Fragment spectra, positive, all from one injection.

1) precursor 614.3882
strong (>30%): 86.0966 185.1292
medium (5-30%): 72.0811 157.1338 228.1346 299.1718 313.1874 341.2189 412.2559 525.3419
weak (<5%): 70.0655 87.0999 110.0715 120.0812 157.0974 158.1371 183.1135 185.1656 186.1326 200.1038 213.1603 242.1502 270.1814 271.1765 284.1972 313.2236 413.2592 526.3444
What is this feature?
Likely formula C28H51N7O8 ([M+H]+, ion C28H52N7O8+). Elutes at 155 s.
Assigned peaks: 525.3419: C25H45N6O6+ | 412.2559: C19H34N5O5+ | 284.1972: C14H26N3O3+ | 228.1346: C10H18N3O3+ | 185.1292: C9H17N2O2+ | 157.1338: C8H17N2O+ | 157.0974: C7H13N2O2+ | 86.0966: C5H12N+ | 72.0811: C4H10N+ | 70.0655: C4H8N+

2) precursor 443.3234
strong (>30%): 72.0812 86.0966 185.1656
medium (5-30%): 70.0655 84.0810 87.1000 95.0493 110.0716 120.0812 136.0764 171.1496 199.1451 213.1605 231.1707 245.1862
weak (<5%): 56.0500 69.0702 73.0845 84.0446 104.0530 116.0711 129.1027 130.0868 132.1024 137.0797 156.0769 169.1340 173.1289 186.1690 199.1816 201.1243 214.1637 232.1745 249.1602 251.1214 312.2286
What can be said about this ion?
Likely formula C22H42N4O5 ([M+H]+, ion C22H43N4O5+). Elutes at 158 s.
Assigned peaks: 245.1862: C12H25N2O3+ | 231.1707: C11H23N2O3+ | 213.1605: C11H21N2O2+ | 199.1451: C10H19N2O2+ | 185.1656: C10H21N2O+ | 171.1496: C9H19N2O+ | 136.0764: C8H10NO+ | 132.1024: C6H14NO2+ | 130.0868: C6H12NO2+ | 120.0812: C8H10N+ | 110.0716: C5H8N3+ | 95.0493: C6H7O+ | 86.0966: C5H12N+ | 84.0810: C5H10N+ | 72.0812: C4H10N+ | 70.0655: C4H8N+

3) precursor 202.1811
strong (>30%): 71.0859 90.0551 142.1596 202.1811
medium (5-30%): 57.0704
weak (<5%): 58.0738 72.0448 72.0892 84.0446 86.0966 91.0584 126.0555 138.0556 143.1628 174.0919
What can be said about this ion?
Likely formula C11H23NO2 ([M+H]+, ion C11H24NO2+). Elutes at 158 s.
Assigned peaks: 202.1811: precursor | 142.1596: C9H20N+ | 90.0551: C3H8NO2+ | 86.0966: C5H12N+ | 72.0448: C3H6NO+ | 71.0859: C5H11+ | 57.0704: C4H9+

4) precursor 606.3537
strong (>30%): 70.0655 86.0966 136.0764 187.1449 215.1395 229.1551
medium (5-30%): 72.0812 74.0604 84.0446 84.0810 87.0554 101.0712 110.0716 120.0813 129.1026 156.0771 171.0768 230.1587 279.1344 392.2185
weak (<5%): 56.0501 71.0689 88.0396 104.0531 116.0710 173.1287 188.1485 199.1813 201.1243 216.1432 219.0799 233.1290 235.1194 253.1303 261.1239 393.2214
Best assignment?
Likely formula C30H47N5O8 ([M+H]+, ion C30H48N5O8+). Elutes at 160 s.
Assigned peaks: 392.2185: C20H30N3O5+ | 279.1344: C14H19N2O4+ | 261.1239: C14H17N2O3+ | 253.1303: C11H17N4O3+ | 235.1194: C11H15N4O2+ | 229.1551: C11H21N2O3+ | 215.1395: C10H19N2O3+ | 201.1243: C9H17N2O3+ | 187.1449: C9H19N2O2+ | 173.1287: C8H17N2O2+ | 171.0768: C7H11N2O3+ | 156.0771: C6H10N3O2+ | 136.0764: C8H10NO+ | 129.1026: C6H13N2O+ | 120.0813: C8H10N+ | 116.0710: C5H10NO2+ | 110.0716: C5H8N3+ | 101.0712: C4H9N2O+ | 88.0396: C3H6NO2+ | 87.0554: C3H7N2O+ | 86.0966: C5H12N+ | 84.0810: C5H10N+ | 84.0446: C4H6NO+ | 74.0604: C3H8NO+ | 72.0812: C4H10N+ | 70.0655: C4H8N+ | 56.0501: C3H6N+

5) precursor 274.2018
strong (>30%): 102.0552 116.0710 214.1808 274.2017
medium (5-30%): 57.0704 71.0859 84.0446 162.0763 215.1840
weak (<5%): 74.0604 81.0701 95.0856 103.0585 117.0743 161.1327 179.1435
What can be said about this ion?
Likely formula C14H27NO4 ([M+H]+, ion C14H28NO4+). Class: Carboxylic acids and derivatives. Elutes at 160 s.
Assigned peaks: 274.2017: precursor | 214.1808: C12H24NO2+ | 162.0763: C6H12NO4+ | 116.0710: C5H10NO2+ | 102.0552: C4H8NO2+ | 84.0446: C4H6NO+ | 71.0859: C5H11+ | 57.0704: C4H9+

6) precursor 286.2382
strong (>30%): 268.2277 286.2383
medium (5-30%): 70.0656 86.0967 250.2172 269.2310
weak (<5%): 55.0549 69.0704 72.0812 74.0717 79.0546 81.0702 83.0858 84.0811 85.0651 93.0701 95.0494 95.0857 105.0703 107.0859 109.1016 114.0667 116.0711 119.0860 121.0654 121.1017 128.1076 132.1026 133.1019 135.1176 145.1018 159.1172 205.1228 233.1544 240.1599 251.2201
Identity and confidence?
Likely formula C16H31NO3 ([M+H]+, ion C16H32NO3+). Elutes at 170 s.
Possible structures for C16H31NO3 [M+H]+ (probability): CC1NC(CCCCCCCCCC(=O)O)CCC1O (in silico): 0.13 | other: 0.87
Assigned peaks: 286.2383: precursor | 268.2277: C16H30NO2+ | 250.2172: C16H28NO+ | 128.1076: C7H14NO+ | 121.1017: C9H13+ | 109.1016: C8H13+ | 95.0857: C7H11+ | 93.0701: C7H9+ | 86.0967: C5H12N+ | 81.0702: C6H9+ | 70.0656: C4H8N+

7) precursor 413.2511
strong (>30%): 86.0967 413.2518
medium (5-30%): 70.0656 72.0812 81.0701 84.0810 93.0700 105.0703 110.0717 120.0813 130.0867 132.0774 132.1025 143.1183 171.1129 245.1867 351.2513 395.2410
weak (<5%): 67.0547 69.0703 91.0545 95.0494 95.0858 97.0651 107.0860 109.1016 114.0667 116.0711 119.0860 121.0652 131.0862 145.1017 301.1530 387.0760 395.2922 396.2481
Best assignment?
Level 4: C18H32N6O5 | [M+H]+. Elutes at 172 s.
Assigned peaks: 413.2518: precursor | 395.2410: C18H31N6O4+ | 351.2513: C17H31N6O2+ | 245.1867: C12H25N2O3+ | 171.1129: C8H15N2O2+ | 145.1017: C11H13+ | 143.1183: C7H15N2O+ | 132.1025: C6H14NO2+ | 132.0774: C4H10N3O2+ | 131.0862: C10H11+ | 130.0867: C6H12NO2+ | 121.0652: C8H9O+ | 120.0813: C8H10N+ | 119.0860: C9H11+ | 116.0711: C5H10NO2+ | 114.0667: C4H8N3O+ | 110.0717: C5H8N3+ | 109.1016: C8H13+ | 107.0860: C8H11+ | 105.0703: C8H9+ | 97.0651: C6H9O+ | 95.0858: C7H11+ | 95.0494: C6H7O+ | 93.0700: C7H9+ | 91.0545: C7H7+ | 86.0967: C5H12N+ | 84.0810: C5H10N+ | 81.0701: C6H9+ | 72.0812: C4H10N+ | 70.0656: C4H8N+ | 69.0703: C5H9+ | 67.0547: C5H7+

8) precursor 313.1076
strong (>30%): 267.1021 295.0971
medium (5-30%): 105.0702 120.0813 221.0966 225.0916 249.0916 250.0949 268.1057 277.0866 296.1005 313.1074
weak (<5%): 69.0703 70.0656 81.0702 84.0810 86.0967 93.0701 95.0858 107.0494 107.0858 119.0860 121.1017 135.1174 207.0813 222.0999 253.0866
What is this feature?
Likely formula C18H16O5 ([M+H]+, ion C18H17O5+). Elutes at 172 s.
Assigned peaks: 313.1074: precursor | 295.0971: C18H15O4+ | 277.0866: C18H13O3+ | 267.1021: C17H15O3+ | 253.0866: C16H13O3+ | 249.0916: C17H13O2+ | 225.0916: C15H13O2+ | 221.0966: C16H13O+ | 105.0702: C8H9+

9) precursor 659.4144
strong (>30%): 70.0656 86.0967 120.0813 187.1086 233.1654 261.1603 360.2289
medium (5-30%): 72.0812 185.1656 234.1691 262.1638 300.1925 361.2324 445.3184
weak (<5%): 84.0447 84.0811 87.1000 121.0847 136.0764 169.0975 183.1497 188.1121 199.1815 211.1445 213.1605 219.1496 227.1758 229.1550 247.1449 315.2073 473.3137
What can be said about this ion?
Likely formula C34H54N6O7 ([M+H]+, ion C34H55N6O7+). Elutes at 176 s.
Assigned peaks: 473.3137: C26H41N4O4+ | 360.2289: C20H30N3O3+ | 315.2073: C19H27N2O2+ | 300.1925: C14H26N3O4+ | 261.1603: C15H21N2O2+ | 233.1654: C14H21N2O+ | 219.1496: C13H19N2O+ | 187.1086: C8H15N2O3+ | 185.1656: C10H21N2O+ | 120.0813: C8H10N+ | 86.0967: C5H12N+ | 72.0812: C4H10N+ | 70.0656: C4H8N+

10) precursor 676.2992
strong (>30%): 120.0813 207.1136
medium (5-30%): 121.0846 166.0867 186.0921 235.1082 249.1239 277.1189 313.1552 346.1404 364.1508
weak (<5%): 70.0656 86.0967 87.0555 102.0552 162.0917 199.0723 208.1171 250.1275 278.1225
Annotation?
Likely formula C35H41N5O9 ([M+H]+, ion C35H42N5O9+). Class: Carboxylic acids and derivatives. Elutes at 185 s.
Possible structures for C35H41N5O9 [M+H]+ (probability): NC(Cc1ccccc1)C(=O)NC(CCC(=O)O)C(=O)NC(CO)C(=O)NC(Cc1ccccc1)C(=O)NC(Cc1ccccc1)C(=O)O (in silico): 0.19 | NC(CO)C(=O)NC(Cc1ccccc1)C(=O)NC(CCC(=O)O)C(=O)NC(Cc1ccccc1)C(=O)NC(Cc1ccccc1)C(=O)O (in silico): 0.03 | other: 0.78
Assigned peaks: 364.1508: C17H22N3O6+ | 346.1404: C17H20N3O5+ | 313.1552: C18H21N2O3+ | 277.1189: C14H17N2O4+ | 249.1239: C13H17N2O3+ | 235.1082: C12H15N2O3+ | 207.1136: C11H15N2O2+ | 186.0921: C12H12NO+ | 166.0867: C9H12NO2+ | 120.0813: C8H10N+ | 102.0552: C4H8NO2+ | 86.0967: C5H12N+

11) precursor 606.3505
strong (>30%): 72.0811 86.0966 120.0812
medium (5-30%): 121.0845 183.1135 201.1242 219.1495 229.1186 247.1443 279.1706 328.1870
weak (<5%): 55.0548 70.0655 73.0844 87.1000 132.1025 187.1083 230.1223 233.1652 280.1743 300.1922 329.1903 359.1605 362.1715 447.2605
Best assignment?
Likely formula C30H47N5O8 ([M+H]+, ion C30H48N5O8+). Elutes at 189 s.
Assigned peaks: 328.1870: C15H26N3O5+ | 279.1706: C15H23N2O3+ | 247.1443: C14H19N2O2+ | 229.1186: C10H17N2O4+ | 219.1495: C13H19N2O+ | 201.1242: C9H17N2O3+ | 187.1083: C8H15N2O3+ | 183.1135: C9H15N2O2+ | 120.0812: C8H10N+ | 86.0966: C5H12N+ | 72.0811: C4H10N+ | 55.0548: C4H7+

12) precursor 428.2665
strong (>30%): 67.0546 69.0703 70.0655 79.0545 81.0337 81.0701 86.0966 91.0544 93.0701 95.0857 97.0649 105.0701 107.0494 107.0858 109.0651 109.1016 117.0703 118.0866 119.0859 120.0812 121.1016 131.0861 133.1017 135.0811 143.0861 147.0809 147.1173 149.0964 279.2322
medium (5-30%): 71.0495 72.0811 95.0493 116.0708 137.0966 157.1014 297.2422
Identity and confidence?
The ion is C22H38NO7+. Elutes at 195 s.
Assigned peaks: 279.2322: C18H31O2+ | 157.1014: C12H13+ | 149.0964: C10H13O+ | 147.1173: C11H15+ | 147.0809: C10H11O+ | 143.0861: C11H11+ | 137.0966: C9H13O+ | 135.0811: C9H11O+ | 133.1017: C10H13+ | 131.0861: C10H11+ | 121.1016: C9H13+ | 119.0859: C9H11+ | 117.0703: C9H9+ | 109.1016: C8H13+ | 109.0651: C7H9O+ | 107.0858: C8H11+ | 107.0494: C7H7O+ | 105.0701: C8H9+ | 97.0649: C6H9O+ | 95.0857: C7H11+ | 95.0493: C6H7O+ | 93.0701: C7H9+ | 91.0544: C7H7+ | 81.0701: C6H9+ | 81.0337: C5H5O+ | 79.0545: C6H7+ | 71.0495: C4H7O+ | 69.0703: C5H9+ | 67.0546: C5H7+

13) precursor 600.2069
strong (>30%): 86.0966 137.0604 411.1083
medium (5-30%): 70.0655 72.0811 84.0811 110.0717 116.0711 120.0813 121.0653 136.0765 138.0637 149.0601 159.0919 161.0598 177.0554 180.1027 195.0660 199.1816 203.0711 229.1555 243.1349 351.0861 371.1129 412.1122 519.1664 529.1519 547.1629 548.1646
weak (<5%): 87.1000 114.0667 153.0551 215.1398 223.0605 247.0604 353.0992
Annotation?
The ion is C30H34NO12+. Elutes at 196 s.
Assigned peaks: 547.1629: C30H27O10+ | 529.1519: C30H25O9+ | 519.1664: C29H27O9+ | 411.1083: C22H19O8+ | 371.1129: C20H19O7+ | 203.0711: C12H11O3+ | 195.0660: C10H11O4+ | 180.1027: C10H14NO2+ | 177.0554: C10H9O3+ | 161.0598: C10H9O2+ | 149.0601: C9H9O2+ | 137.0604: C8H9O2+ | 121.0653: C8H9O+

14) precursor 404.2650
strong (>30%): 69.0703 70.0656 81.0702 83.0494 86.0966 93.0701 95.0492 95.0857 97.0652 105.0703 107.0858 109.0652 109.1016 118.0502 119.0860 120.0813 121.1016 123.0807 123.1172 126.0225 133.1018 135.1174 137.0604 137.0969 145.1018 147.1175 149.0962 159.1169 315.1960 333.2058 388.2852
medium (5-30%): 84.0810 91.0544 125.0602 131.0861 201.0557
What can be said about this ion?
The ion is C20H38NO7+. Elutes at 196 s.
Assigned peaks: 315.1960: C20H27O3+ | 201.0557: C12H9O3+ | 159.1169: C12H15+ | 149.0962: C10H13O+ | 147.1175: C11H15+ | 145.1018: C11H13+ | 137.0969: C9H13O+ | 137.0604: C8H9O2+ | 135.1174: C10H15+ | 133.1018: C10H13+ | 131.0861: C10H11+ | 125.0602: C7H9O2+ | 123.1172: C9H15+ | 123.0807: C8H11O+ | 121.1016: C9H13+ | 119.0860: C9H11+ | 109.1016: C8H13+ | 109.0652: C7H9O+ | 107.0858: C8H11+ | 105.0703: C8H9+ | 97.0652: C6H9O+ | 95.0857: C7H11+ | 95.0492: C6H7O+ | 93.0701: C7H9+ | 91.0544: C7H7+ | 83.0494: C5H7O+ | 81.0702: C6H9+ | 69.0703: C5H9+

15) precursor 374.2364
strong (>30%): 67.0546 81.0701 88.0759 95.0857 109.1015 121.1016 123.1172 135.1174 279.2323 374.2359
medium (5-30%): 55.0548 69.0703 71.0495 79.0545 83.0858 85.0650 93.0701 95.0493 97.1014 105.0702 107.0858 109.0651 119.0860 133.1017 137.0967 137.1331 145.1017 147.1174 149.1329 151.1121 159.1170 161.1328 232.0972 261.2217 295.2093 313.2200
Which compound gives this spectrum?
Formula C19H35NO4S ([M+H]+), rings plus double bonds: 3. No structure assigned. Elutes at 200 s.
Assigned peaks: 374.2359: precursor | 313.2200: C18H33O2S+ | 295.2093: C18H31OS+ | 279.2323: C18H31O2+ | 261.2217: C18H29O+ | 161.1328: C12H17+ | 159.1170: C12H15+ | 151.1121: C10H15O+ | 149.1329: C11H17+ | 147.1174: C11H15+ | 145.1017: C11H13+ | 137.1331: C10H17+ | 137.0967: C9H13O+ | 135.1174: C10H15+ | 133.1017: C10H13+ | 123.1172: C9H15+ | 121.1016: C9H13+ | 119.0860: C9H11+ | 109.1015: C8H13+ | 109.0651: C7H9O+ | 107.0858: C8H11+ | 105.0702: C8H9+ | 97.1014: C7H13+ | 95.0857: C7H11+ | 95.0493: C6H7O+ | 93.0701: C7H9+ | 88.0759: C4H10NO+ | 85.0650: C5H9O+ | 83.0858: C6H11+ | 81.0701: C6H9+ | 79.0545: C6H7+ | 71.0495: C4H7O+ | 69.0703: C5H9+ | 67.0546: C5H7+ | 55.0548: C4H7+

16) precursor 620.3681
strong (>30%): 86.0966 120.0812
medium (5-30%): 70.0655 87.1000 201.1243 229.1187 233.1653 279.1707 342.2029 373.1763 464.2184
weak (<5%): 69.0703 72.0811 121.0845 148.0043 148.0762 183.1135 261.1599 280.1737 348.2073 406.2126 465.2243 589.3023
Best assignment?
Likely formula C31H49N5O8 ([M+H]+, ion C31H50N5O8+). Elutes at 201 s.
Assigned peaks: 465.2243: C23H33N2O8+ | 373.1763: C20H25N2O5+ | 342.2029: C16H28N3O5+ | 279.1707: C15H23N2O3+ | 261.1599: C15H21N2O2+ | 233.1653: C14H21N2O+ | 229.1187: C10H17N2O4+ | 201.1243: C9H17N2O3+ | 183.1135: C9H15N2O2+ | 120.0812: C8H10N+ | 86.0966: C5H12N+ | 70.0655: C4H8N+

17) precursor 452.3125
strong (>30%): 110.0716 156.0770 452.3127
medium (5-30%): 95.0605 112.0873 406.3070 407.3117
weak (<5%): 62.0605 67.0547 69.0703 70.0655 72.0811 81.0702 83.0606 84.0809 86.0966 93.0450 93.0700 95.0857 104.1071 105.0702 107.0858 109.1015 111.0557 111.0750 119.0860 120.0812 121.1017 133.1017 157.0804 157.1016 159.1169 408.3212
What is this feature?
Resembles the [M+H-H2O]+ spectrum of His-CA (CC(CCC(=O)NC(Cc1c[nH]cn1)C(=O)O)C1CCC2C3C(O)CC4CC(O)CCC4(C)C3CC(O)C12C, m/z 528.3432); the precursor differs by -C6H4. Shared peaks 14, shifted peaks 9. That gives C24H42N3O5+. The scaffold is a hypothesis. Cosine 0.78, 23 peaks. Elutes at 204 s.
Assigned peaks: 452.3127: precursor | 159.1169: C12H15+ | 157.1016: C12H13+ | 156.0770: C6H10N3O2+ | 133.1017: C10H13+ | 121.1017: C9H13+ | 119.0860: C9H11+ | 112.0873: C5H10N3+ | 110.0716: C5H8N3+ | 109.1015: C8H13+ | 107.0858: C8H11+ | 105.0702: C8H9+ | 95.0857: C7H11+ | 95.0605: C5H7N2+ | 93.0700: C7H9+ | 93.0450: C5H5N2+ | 83.0606: C4H7N2+ | 81.0702: C6H9+ | 69.0703: C5H9+ | 67.0547: C5H7+

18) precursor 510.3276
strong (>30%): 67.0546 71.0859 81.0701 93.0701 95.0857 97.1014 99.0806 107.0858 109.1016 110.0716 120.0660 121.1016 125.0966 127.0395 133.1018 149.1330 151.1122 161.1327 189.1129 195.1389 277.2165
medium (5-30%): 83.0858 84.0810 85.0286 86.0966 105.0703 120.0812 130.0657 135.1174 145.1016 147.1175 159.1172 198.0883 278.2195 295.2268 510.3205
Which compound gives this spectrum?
The ion is C24H48NO10+. Elutes at 206 s.
Assigned peaks: 277.2165: C18H29O2+ | 198.0883: C10H14O4+• | 195.1389: C12H19O2+ | 189.1129: C9H17O4+ | 161.1327: C12H17+ | 159.1172: C12H15+ | 151.1122: C10H15O+ | 149.1330: C11H17+ | 147.1175: C11H15+ | 145.1016: C11H13+ | 135.1174: C10H15+ | 133.1018: C10H13+ | 127.0395: C6H7O3+ | 125.0966: C8H13O+ | 121.1016: C9H13+ | 109.1016: C8H13+ | 107.0858: C8H11+ | 105.0703: C8H9+ | 99.0806: C6H11O+ | 97.1014: C7H13+ | 95.0857: C7H11+ | 93.0701: C7H9+ | 85.0286: C4H5O2+ | 83.0858: C6H11+ | 81.0701: C6H9+ | 71.0859: C5H11+ | 67.0546: C5H7+

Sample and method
Organism: Mus musculus
Acquired on: Q-Exactive
Study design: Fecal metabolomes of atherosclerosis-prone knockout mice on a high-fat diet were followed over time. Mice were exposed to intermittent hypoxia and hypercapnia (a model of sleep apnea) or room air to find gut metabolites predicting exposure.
Sample: material: feces
Study: assorted dataset
